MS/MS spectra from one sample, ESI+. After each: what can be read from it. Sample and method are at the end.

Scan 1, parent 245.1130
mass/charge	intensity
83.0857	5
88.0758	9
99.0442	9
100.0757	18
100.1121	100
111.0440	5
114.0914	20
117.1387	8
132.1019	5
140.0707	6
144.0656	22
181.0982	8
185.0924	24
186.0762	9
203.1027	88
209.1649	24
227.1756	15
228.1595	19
Best ion formula, uncertain: C10H17N2O5+. Estimated probability 0.56. Observed at 91 s.

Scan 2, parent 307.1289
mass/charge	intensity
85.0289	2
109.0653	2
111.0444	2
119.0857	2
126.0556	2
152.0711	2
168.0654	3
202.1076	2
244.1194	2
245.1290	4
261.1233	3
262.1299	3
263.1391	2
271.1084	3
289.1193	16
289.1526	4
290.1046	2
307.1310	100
Unassigned. Observed at 95 s.

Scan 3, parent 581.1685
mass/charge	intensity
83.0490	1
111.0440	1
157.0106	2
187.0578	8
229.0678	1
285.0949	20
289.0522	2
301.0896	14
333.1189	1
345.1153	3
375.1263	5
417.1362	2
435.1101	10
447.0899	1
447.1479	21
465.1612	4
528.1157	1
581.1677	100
C21H34NaO17+; most likely C21H34O17 as [M+Na]+. No structure assigned. Estimated probability 0.96. Observed at 108 s.

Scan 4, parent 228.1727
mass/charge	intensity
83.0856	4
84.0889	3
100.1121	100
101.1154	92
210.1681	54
Unknown. Observed at 168 s.

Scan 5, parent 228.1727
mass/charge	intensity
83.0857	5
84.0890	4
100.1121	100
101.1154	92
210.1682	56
Not annotated. Observed at 174 s.

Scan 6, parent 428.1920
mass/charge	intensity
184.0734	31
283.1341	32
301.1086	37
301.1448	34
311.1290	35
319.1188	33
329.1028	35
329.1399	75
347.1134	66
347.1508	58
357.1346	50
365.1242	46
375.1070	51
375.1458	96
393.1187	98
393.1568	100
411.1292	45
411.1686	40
No confident match or formula. Observed at 251 s.

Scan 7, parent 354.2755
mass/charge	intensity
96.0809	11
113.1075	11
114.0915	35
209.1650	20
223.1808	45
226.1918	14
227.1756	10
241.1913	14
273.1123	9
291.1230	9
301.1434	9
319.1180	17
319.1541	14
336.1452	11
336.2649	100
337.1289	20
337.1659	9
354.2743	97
C19H36N3O3+; most likely C19H35N3O3 as [M+H]+. No structure assigned. Estimated probability 0.74. Observed at 259 s.

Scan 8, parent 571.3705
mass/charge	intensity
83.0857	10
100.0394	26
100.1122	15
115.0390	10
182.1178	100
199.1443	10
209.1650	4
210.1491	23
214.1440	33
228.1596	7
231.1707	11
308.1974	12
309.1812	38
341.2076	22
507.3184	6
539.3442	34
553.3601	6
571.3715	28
C28H51N4O8+; most likely C28H50N4O8 as [M+H]+. No structure assigned. Class: Fatty Acyls. Estimated probability 0.99. Observed at 344 s.
Candidates for C28H50N4O8 [M+H]+, with the chance of each: COC(=O)CCC(=O)NCCCCCCNC(=O)CCCCC(=O)NCCCCCCNC(=O)CCC(=O)OC (in silico), p=0.15; something else, p=0.85

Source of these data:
Source given for the study: environmental samples
Mass spectrometer: Q Exactive
Preparation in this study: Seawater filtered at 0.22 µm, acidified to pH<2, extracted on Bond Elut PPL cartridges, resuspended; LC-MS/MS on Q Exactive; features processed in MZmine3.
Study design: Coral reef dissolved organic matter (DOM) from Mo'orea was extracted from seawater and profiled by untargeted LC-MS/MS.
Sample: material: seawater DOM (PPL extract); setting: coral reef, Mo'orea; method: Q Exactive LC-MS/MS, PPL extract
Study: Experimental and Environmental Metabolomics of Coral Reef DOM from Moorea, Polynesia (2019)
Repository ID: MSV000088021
